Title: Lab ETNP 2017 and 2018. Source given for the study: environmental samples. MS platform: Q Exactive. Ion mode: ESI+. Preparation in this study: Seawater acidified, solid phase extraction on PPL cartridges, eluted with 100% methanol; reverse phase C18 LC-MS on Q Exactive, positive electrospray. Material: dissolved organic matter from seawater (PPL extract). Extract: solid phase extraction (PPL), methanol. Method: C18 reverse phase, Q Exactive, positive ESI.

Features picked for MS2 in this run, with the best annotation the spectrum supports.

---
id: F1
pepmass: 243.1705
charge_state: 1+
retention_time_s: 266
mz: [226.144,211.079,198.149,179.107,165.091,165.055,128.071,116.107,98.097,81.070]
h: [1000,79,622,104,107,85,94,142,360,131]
label: ["C12H20NO3+ loss of NH3",null,"C11H20NO2+ loss of CH3NO","C11H15O2+ loss of CH8N2O","C10H13O2+ loss of C2H10N2O",null,"C6H10NO2+ loss of C6H13NO","C6H14NO+ loss of C6H9NO2","C6H12N+ loss of C6H11NO3","C6H9+ loss of C6H14N2O3"]
Assignment: Ion C12H23N2O3+, likely [M+H]+ of C12H22N2O3; structure open. Confidence 0.85.

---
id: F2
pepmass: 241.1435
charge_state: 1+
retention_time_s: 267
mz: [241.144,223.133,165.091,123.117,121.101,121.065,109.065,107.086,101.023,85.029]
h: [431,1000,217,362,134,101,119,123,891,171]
label: ["C13H21O4+ precursor","C13H19O3+ loss of H2O","C10H13O2+ loss of C3H8O2","C9H15+ loss of C4H6O4","C9H13+ loss of C4H8O4","C8H9O+ loss of C5H12O3","C7H9O+ loss of C6H12O3","C8H11+ loss of C5H10O4","C4H5O3+ loss of C9H16O","C4H5O2+ loss of C9H16O2"]
Assignment: Ion C13H21O4+, likely [M+H]+ of C13H20O4; structure open. Confidence 0.95.

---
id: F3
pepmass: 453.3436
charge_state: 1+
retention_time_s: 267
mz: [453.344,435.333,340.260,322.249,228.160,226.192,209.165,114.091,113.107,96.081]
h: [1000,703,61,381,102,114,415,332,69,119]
label: ["C24H45N4O4+ precursor","C24H43N4O3+ loss of H2O","C18H34N3O3+ loss of C6H11NO","C18H32N3O2+ loss of C6H13NO2","C12H22NO3+","C12H24N3O+","C12H21N2O+","C6H12NO+","C6H13N2+","C6H10N+"]
Assignment: Ion formula C24H45N4O4+; adduct and structure open. Confidence 0.99.

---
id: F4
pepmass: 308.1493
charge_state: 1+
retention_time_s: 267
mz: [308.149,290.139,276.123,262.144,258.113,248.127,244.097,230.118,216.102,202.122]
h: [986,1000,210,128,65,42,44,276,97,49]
label: ["C16H22NO5+ precursor","C16H20NO4+ loss of H2O","C15H18NO4+ loss of CH4O","C15H20NO3+ loss of CH2O2","C15H16NO3+ loss of CH6O2","C14H18NO3+ loss of C2H4O2","C14H14NO3+ loss of C2H8O2","C14H16NO2+ loss of C2H6O3","C13H14NO2+ loss of C3H8O3","C13H16NO+ loss of C3H6O4"]
Assignment: Ion formula C16H22NO5+; adduct and structure open. Confidence 1.00.

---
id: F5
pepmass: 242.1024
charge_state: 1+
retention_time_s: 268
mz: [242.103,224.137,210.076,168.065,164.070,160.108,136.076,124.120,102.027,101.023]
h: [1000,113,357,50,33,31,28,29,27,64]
label: ["C11H16NO5+ precursor",null,"C10H12NO4+ loss of CH4O","C8H10NO3+ loss of C3H6O2","C9H10NO2+ loss of C2H6O3",null,"C8H10NO+ loss of C3H6O4",null,null,"C4H5O3+ loss of C7H11NO2"]
Assignment: Ion formula C11H16NO5+; adduct and structure open. Confidence 0.95.
Possible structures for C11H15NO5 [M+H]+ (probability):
  Pestalotiopsoid A, COC(=O)CCN1C(=O)C(=C(C)C)C(O)C1=O: 6%
  Methyl 2-amino-3,4,5-trimethoxybenzoate, COC(=O)c1cc(OC)c(OC)c(OC)c1N: 3%
  COC(O)c1c(COC(C)=O)cnc(C)c1O (in silico): 3%
  not listed: 88%

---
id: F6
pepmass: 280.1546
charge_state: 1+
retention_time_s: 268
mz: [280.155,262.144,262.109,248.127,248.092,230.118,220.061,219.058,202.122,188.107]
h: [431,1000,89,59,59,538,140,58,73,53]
label: ["C15H22NO4+ precursor","C15H20NO3+ loss of H2O",null,null,null,"C14H16NO2+ loss of CH6O2",null,null,"C13H16NO+ loss of C2H6O3","C12H14NO+ loss of C3H8O3"]
Assignment: Ion formula C15H22NO4+; adduct and structure open. Possibly formed in the source. Confidence 1.00.

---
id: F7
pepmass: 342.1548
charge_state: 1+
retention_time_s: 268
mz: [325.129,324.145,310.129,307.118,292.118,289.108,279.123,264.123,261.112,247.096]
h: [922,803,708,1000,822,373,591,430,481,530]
label: ["C16H21O7+ loss of NH3","C16H22NO6+ loss of H2O","C15H20NO6+ loss of CH4O","C16H19O6+ loss of H2O + NH3","C15H18NO5+ loss of CH6O2","C16H17O5+ loss of 2 H2O + NH3","C15H19O5+ loss of CH5NO2","C14H18NO4+ loss of C2H6O3","C15H17O4+ loss of CH7NO3","C14H15O4+ loss of C2H9NO3"]
Assignment: Ion formula C16H24NO7+; adduct and structure open. Confidence 1.00.

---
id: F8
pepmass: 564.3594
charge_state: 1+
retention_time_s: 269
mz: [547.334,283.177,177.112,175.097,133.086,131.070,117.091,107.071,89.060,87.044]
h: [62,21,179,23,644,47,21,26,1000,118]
label: ["C24H51O13+ loss of NH3",null,"C8H17O4+","C8H15O4+","C6H13O3+","C6H11O3+","C6H13O2+",null,"C4H9O2+","C4H7O2+"]
Assignment: Level 2: dodecaethylene glycol | C24H50O13 | [M+NH4]+ | C(COCCOCCOCCOCCOCCO)OCCOCCOCCOCCOCCOCCO

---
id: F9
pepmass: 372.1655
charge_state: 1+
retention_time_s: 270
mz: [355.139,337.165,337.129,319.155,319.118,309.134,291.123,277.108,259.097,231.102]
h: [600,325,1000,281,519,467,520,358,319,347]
label: ["C17H23O8+ loss of NH3",null,"C17H21O7+ loss of H2O + NH3",null,"C17H19O6+ loss of 2 H2O + NH3","C16H21O6+ loss of CH5NO2","C16H19O5+ loss of CH7NO3","C15H17O5+ loss of C2H9NO3","C15H15O4+ loss of C2H11NO4","C14H15O3+ loss of C3H11NO5"]
Assignment: Ion formula C17H26NO8+; adduct and structure open. Confidence 1.00.

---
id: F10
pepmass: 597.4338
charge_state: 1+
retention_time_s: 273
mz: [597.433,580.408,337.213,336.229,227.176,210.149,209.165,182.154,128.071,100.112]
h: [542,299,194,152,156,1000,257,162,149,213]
label: ["C30H57N6O6+ precursor","C30H54N5O6+ loss of NH3","C18H29N2O4+","C18H30N3O3+","C12H23N2O2+","C12H20NO2+","C12H21N2O+","C11H20NO+","C6H10NO2+","C6H14N+"]
Assignment: Ion C30H57N6O6+, likely [M+H]+ of C30H56N6O6; structure open. Likely class: Fatty Acyls. Confidence 0.95.
Possible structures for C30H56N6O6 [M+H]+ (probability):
  NC(=O)CCCCC(=O)NCCCCCCNC(=O)CCCCC(=O)NCCCCCCNC(=O)CCCCC(N)=O (in silico): 14%
  not listed: 86%

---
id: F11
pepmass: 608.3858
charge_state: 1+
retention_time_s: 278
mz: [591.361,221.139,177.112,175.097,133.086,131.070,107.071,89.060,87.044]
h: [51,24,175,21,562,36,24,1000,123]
label: [null,"C10H21O5+","C8H17O4+",null,"C6H13O3+",null,null,"C4H9O2+","C4H7O2+"]
Assignment: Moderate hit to HO-PEG13-OH, OCCOCCOCCOCCOCCOCCOCCOCCOCCOCCOCCOCCOCCO; C26H54O14 as [M+NH4]+. The formula is firmer than the structure.

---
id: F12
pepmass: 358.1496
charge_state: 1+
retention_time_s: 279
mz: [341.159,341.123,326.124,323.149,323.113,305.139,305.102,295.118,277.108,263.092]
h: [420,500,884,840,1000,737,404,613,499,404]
label: [null,"C16H21O8+ loss of NH3","C15H20NO7+ loss of CH4O",null,"C16H19O7+ loss of H2O + NH3",null,"C16H17O6+ loss of 2 H2O + NH3","C15H19O6+ loss of CH5NO2","C15H17O5+ loss of CH7NO3","C14H15O5+ loss of C2H9NO3"]
Assignment: Ion formula C16H24NO8+; adduct and structure open. Confidence 1.00.

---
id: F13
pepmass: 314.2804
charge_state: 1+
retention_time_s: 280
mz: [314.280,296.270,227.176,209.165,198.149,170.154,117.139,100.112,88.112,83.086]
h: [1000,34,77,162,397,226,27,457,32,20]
label: ["C17H36N3O2+ precursor","C17H34N3O+ loss of H2O","C12H23N2O2+ loss of C5H13N",null,"C11H20NO2+ loss of C6H16N2","C10H20NO+ loss of C7H16N2O","C6H17N2+ loss of C11H19NO2","C6H14N+","C5H14N+","C6H11+"]
Assignment: Ion C17H36N3O2+, likely [M+H]+ of C17H35N3O2; structure open. Confidence 0.98.
Possible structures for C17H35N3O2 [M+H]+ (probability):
  CCCCCNC(=O)CCCCC(=O)NCCCCCCN (in silico): 20%
  not listed: 80%

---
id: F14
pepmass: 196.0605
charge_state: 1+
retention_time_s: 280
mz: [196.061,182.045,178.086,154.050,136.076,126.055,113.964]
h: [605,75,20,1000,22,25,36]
label: ["C9H10NO4+ precursor","C8H8NO4+ loss of CH2",null,"C7H8NO3+ loss of C2H2O",null,null,null]
Assignment: Ion formula C9H10NO4+; adduct and structure open. Confidence 1.00.

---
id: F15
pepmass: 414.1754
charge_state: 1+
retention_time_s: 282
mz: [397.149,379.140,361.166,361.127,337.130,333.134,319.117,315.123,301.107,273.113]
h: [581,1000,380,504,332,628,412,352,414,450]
label: ["C19H25O9+ loss of NH3","C19H23O8+ loss of H2O + NH3",null,"C19H21O7+ loss of 2 H2O + NH3",null,"C18H21O6+ loss of CH7NO3","C17H19O6+ loss of C2H9NO3","C18H19O5+ loss of CH9NO4","C17H17O5+ loss of C2H11NO4","C16H17O4+ loss of C3H11NO5"]
Assignment: Ion formula C19H28NO9+; adduct and structure open. Confidence 1.00.

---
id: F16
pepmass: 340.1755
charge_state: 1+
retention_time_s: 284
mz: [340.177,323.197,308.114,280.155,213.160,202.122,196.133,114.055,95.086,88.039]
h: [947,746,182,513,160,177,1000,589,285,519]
label: ["C17H26NO6+ precursor",null,null,"C15H22NO4+ loss of C2H4O2",null,"C13H16NO+ loss of C4H10O5","C11H18NO2+ loss of C6H8O4","C5H8NO2+","C7H11+","C3H6NO2+"]
Assignment: Ion formula C17H26NO6+; adduct and structure open. Confidence 0.99.

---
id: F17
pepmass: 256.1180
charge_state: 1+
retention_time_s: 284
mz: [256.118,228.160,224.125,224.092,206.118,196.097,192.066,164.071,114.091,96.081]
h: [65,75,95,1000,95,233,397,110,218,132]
label: ["C12H18NO5+ precursor",null,null,"C11H14NO4+ loss of CH4O",null,"C10H14NO3+ loss of C2H4O2","C10H10NO3+ loss of C2H8O2","C9H10NO2+ loss of C3H8O3","C6H12NO+ loss of C6H6O4","C6H10N+ loss of C6H8O5"]
Assignment: Ion C12H18NO5+, likely [M+H]+ of C12H17NO5; structure open. Confidence 0.92.
Possible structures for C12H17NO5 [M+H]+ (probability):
  COC(=O)CCC1(C)C=C(CC(=O)OC)NC1=O: 8%
  COC(=O)C=C1CNC(=O)C1(C)CCC(=O)OC: 6%
  COC(=O)CCC1C(=O)NC2(C)OC(=O)CC12C: 4%
  not listed: 82%

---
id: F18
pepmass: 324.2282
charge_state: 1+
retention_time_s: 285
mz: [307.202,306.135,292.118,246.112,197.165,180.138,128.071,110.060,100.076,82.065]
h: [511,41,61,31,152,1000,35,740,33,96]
label: ["C17H27N2O3+ loss of NH3",null,null,null,"C11H21N2O+ loss of C6H9NO2","C11H18NO+ loss of C6H12N2O2",null,"C6H8NO+",null,"C5H8N+"]
Assignment: Ion formula C17H30N3O3+; adduct and structure open. Confidence 0.97.

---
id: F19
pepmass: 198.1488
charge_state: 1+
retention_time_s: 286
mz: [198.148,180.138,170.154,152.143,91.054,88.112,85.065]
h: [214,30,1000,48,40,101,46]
label: ["C11H20NO2+ precursor",null,"C10H20NO+ loss of CO","C10H18N+ loss of CH2O2","C7H7+ loss of C4H13NO2","C5H14N+ loss of C6H6O2","C5H9O+ loss of C6H11NO"]
Assignment: Ion formula C11H20NO2+; adduct and structure open. Confidence 1.00.

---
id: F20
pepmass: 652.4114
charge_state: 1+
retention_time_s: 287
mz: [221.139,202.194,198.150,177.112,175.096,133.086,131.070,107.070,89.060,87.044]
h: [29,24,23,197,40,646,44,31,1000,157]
label: ["C10H21O5+",null,null,"C8H17O4+","C8H15O4+","C6H13O3+","C6H11O3+",null,"C4H9O2+","C4H7O2+"]
Assignment: C28H58O15, [M+NH4]+: HO-PEG14-OH or an isomer (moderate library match). OCCOCCOCCOCCOCCOCCOCCOCCOCCOCCOCCOCCOCCOCCO

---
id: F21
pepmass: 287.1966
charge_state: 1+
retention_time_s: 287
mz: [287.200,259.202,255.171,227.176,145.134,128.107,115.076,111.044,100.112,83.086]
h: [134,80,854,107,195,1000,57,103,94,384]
label: ["C14H27N2O4+ precursor","C13H27N2O3+ loss of CO","C13H23N2O3+ loss of CH4O","C12H23N2O2+ loss of C2H4O2","C7H17N2O+ loss of C7H10O3","C7H14NO+ loss of C7H13NO3","C6H11O2+ loss of C8H16N2O2","C6H7O2+ loss of C8H20N2O2","C6H14N+ loss of C8H13NO4","C6H11+"]
Assignment: Ion formula C14H27N2O4+; adduct and structure open. Confidence 1.00.

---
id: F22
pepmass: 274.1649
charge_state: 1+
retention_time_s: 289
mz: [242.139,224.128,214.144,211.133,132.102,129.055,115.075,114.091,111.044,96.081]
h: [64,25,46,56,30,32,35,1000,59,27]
label: ["C12H20NO4+ loss of CH4O",null,"C11H20NO3+ loss of C2H4O2","C12H19O3+ loss of CH5NO2",null,null,null,"C6H12NO+ loss of C7H12O4","C6H7O2+ loss of C7H17NO3",null]
Assignment: Ion C13H24NO5+, likely [M+H]+ of C13H23NO5; structure open. Confidence 0.98.
Possible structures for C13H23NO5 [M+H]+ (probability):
  O=C(O)CCCCCNC(=O)CCCCCC(=O)O (in silico): 12%
  6-[(6-methoxy-6-oxohexyl)amino]-6-oxohexanoic acid, COC(=O)CCCCCNC(=O)CCCCC(=O)O: 8%
  NCCCCCC(=O)OC(=O)CCCCCC(=O)O (in silico): 3%
  not listed: 77%

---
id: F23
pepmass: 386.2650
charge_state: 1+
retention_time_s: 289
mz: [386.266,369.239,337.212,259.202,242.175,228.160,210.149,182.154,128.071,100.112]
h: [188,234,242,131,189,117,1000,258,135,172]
label: ["C19H36N3O5+ precursor","C19H33N2O5+ loss of NH3","C18H29N2O4+ loss of CH7NO","C13H27N2O3+ loss of C6H9NO2","C13H24NO3+ loss of C6H12N2O2","C12H22NO3+ loss of C7H14N2O2","C12H20NO2+ loss of C7H16N2O3","C11H20NO+","C6H10NO2+","C6H14N+"]
Assignment: Ion C19H36N3O5+, likely [M+H]+ of C19H35N3O5; structure open. Confidence 0.92.

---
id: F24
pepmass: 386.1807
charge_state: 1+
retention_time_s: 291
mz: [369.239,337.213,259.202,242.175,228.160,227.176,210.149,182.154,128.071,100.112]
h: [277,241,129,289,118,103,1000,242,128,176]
label: [null,null,null,"C13H24NO3+ loss of C5H4O5","C12H22NO3+ loss of C6H6O5",null,"C12H20NO2+ loss of C6H8O6","C11H20NO+",null,null]
Assignment: Ion formula C18H28NO8+; adduct and structure open. Confidence 0.99.

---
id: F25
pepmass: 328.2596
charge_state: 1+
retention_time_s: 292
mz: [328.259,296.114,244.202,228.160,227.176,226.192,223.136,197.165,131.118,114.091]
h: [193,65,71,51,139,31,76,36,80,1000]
label: ["C17H34N3O3+ precursor",null,"C12H26N3O2+ loss of C5H8O","C12H22NO3+ loss of C5H12N2","C12H23N2O2+ loss of C5H11NO",null,null,null,"C6H15N2O+ loss of C11H19NO2","C6H12NO+"]
Assignment: Ion C17H34N3O3+, likely [M+H]+ of C17H33N3O3; structure open. Confidence 0.92.

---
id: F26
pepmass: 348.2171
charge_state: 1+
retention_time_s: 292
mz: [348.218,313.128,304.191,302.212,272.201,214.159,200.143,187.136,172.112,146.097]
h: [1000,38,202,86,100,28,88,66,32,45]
label: ["C20H30NO4+ precursor",null,"C18H26NO3+ loss of C2H4O","C19H28NO2+ loss of CH2O2","C18H26NO+ loss of C2H4O3","C15H20N+ loss of C5H10O4","C14H18N+ loss of C6H12O4","C13H17N+•","C12H14N+ loss of C8H16O4","C10H12N+"]
Assignment: Ion C20H30NO4+, likely [M+H]+ of C20H29NO4; structure open. Confidence 0.70.

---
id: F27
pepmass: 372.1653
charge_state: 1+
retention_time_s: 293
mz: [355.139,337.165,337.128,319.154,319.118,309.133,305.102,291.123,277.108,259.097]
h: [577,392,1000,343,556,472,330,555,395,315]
label: ["C17H23O8+ loss of NH3",null,"C17H21O7+ loss of H2O + NH3",null,"C17H19O6+ loss of 2 H2O + NH3","C16H21O6+ loss of CH5NO2","C16H17O6+ loss of CH9NO2","C16H19O5+ loss of CH7NO3","C15H17O5+ loss of C2H9NO3","C15H15O4+ loss of C2H11NO4"]
Assignment: Ion formula C17H26NO8+; adduct and structure open. Confidence 1.00.

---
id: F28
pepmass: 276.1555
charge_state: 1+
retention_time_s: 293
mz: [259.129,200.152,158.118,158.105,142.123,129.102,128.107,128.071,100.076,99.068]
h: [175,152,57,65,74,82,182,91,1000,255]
label: ["C11H19N2O5+ loss of NH3",null,"C8H16NO2+ loss of C3H6N2O3",null,"C8H16NO+ loss of C3H6N2O4","C6H13N2O+ loss of C5H9NO4","C7H14NO+ loss of C4H8N2O4","C6H10NO2+ loss of C5H12N2O3","C5H10NO+ loss of C6H12N2O4",null]
Assignment: Ion C11H22N3O5+, likely [M+H]+ of C11H21N3O5; structure open. Confidence 0.93.

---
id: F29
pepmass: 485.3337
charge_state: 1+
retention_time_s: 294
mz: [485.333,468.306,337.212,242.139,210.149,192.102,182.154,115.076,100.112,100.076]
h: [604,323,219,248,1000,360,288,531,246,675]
label: ["C24H45N4O6+ precursor","C24H42N3O6+ loss of NH3","C18H29N2O4+ loss of C6H16N2O2","C12H20NO4+","C12H20NO2+","C11H14NO2+","C11H20NO+","C6H11O2+","C6H14N+","C5H10NO+"]
Assignment: Ion C24H45N4O6+, likely [M+H]+ of C24H44N4O6; structure open. Confidence 0.98.

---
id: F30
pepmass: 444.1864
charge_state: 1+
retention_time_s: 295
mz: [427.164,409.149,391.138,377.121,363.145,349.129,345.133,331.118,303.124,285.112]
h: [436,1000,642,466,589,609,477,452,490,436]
label: [null,"C20H25O9+ loss of H2O + NH3",null,null,"C19H23O7+ loss of CH7NO3","C18H21O7+ loss of C2H9NO3","C19H21O6+ loss of CH9NO4","C18H19O6+ loss of C2H11NO4","C17H19O5+ loss of C3H11NO5","C17H17O4+ loss of C3H13NO6"]
Assignment: Ion C20H30NO10+, likely [M+NH4]+ of C20H26O10; structure open. Confidence 0.97.

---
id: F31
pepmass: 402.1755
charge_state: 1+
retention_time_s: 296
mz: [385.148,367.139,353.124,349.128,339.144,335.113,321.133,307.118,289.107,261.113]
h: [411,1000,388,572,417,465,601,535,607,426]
label: [null,"C18H23O8+ loss of H2O + NH3","C17H21O8+ loss of CH7NO","C18H21O7+ loss of 2 H2O + NH3","C17H23O7+ loss of CH5NO2","C17H19O7+ loss of CH9NO2","C17H21O6+ loss of CH7NO3","C16H19O6+ loss of C2H9NO3","C16H17O5+ loss of C2H11NO4","C15H17O4+ loss of C3H11NO5"]
Assignment: Ion C18H28NO9+, likely [M+NH4]+ of C18H24O9; structure open. Confidence 0.97.

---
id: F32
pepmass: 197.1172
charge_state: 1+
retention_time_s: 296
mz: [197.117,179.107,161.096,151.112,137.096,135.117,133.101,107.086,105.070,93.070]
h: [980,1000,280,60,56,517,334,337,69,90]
label: ["C11H17O3+ precursor","C11H15O2+ loss of H2O","C11H13O+ loss of 2 H2O","C10H15O+ loss of CH2O2","C9H13O+ loss of C2H4O2","C10H15+ loss of CH2O3","C10H13+ loss of CH2O2 + H2O","C8H11+ loss of C3H6O3","C8H9+ loss of C3H8O3","C7H9+ loss of C4H8O3"]
Assignment: C11H16O3, seen as [M+H]+. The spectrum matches Loliolide, CC1(C)CC(O)CC2(C)OC(=O)C=C12 (MSI level 2).

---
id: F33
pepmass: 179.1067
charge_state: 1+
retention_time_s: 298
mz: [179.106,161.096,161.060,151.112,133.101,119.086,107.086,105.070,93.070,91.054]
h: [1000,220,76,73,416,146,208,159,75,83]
label: ["C11H15O2+ precursor","C11H13O+ loss of H2O",null,"C10H15O+ loss of CO","C10H13+ loss of CH2O2","C9H11+ loss of C2H4O2","C8H11+ loss of C3H4O2","C8H9+ loss of C3H6O2","C7H9+ loss of C4H6O2","C7H7+ loss of C4H8O2"]
Assignment: Ion formula C11H15O2+; adduct and structure open. Confidence 1.00.

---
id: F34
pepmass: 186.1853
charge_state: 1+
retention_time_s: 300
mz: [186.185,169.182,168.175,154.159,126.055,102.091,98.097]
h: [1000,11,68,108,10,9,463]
label: ["C11H24NO+ precursor",null,"C11H22N+ loss of H2O","C10H20N+ loss of CH4O",null,null,"C6H12N+ loss of C5H12O"]
Assignment: Ion C11H24NO+, likely [M+H]+ of C11H23NO; structure open. Confidence 0.96.
Possible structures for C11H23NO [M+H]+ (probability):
  1-hexyl-1-oxidopiperidin-1-ium, CCCCCC[N+]1([O-])CCCCC1: 29%
  not listed: 71%

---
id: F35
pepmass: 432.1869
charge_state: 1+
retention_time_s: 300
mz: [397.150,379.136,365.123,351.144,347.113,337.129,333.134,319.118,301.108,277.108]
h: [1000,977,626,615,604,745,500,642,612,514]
label: ["C19H25O9+ loss of H2O + NH3",null,"C18H21O8+ loss of CH9NO2","C18H23O7+ loss of CH7NO3","C18H19O7+ loss of CH11NO3","C17H21O7+ loss of C2H9NO3","C18H21O6+ loss of CH9NO4","C17H19O6+ loss of C2H11NO4","C17H17O5+ loss of C2H13NO5",null]
Assignment: Ion C19H30NO10+, likely [M+NH4]+ of C19H26O10; structure open. Confidence 0.92.

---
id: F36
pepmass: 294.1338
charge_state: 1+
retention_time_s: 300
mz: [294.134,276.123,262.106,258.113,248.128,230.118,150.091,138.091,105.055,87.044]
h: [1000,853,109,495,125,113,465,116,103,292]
label: ["C15H20NO5+ precursor","C15H18NO4+ loss of H2O",null,"C15H16NO3+ loss of 2 H2O","C14H18NO3+ loss of CH2O2","C14H16NO2+ loss of CH2O2 + H2O","C9H12NO+ loss of C6H8O4","C8H12NO+ loss of C7H8O4","C4H9O3+ loss of C11H11NO2","C4H7O2+"]
Assignment: Ion C15H20NO5+, likely [M+H]+ of C15H19NO5; structure open. Confidence 0.71.

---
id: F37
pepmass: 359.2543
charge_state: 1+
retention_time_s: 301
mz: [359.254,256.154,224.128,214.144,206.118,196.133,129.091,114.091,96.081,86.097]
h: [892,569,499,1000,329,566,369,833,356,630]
label: ["C18H35N2O5+ precursor","C13H22NO4+ loss of C5H13NO",null,"C11H20NO3+ loss of C7H15NO2",null,"C11H18NO2+ loss of C7H17NO3","C7H13O2+","C6H12NO+","C6H10N+","C5H12N+"]
Assignment: Ion C18H35N2O5+, likely [M+H]+ of C18H34N2O5; structure open. Confidence 0.98.

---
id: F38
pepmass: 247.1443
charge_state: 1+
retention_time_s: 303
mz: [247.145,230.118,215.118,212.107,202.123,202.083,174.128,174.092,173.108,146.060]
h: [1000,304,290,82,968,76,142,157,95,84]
label: ["C14H19N2O2+ precursor","C14H16NO2+ loss of NH3","C13H15N2O+ loss of CH4O","C14H14NO+ loss of H2O + NH3","C13H16NO+ loss of CH3NO",null,"C12H16N+ loss of C2H3NO2","C11H12NO+ loss of C3H7NO","C11H13N2+ loss of C3H6O2","C9H8NO+ loss of C5H11NO"]
Assignment: Ion formula C14H19N2O2+; adduct and structure open. Confidence 1.00.
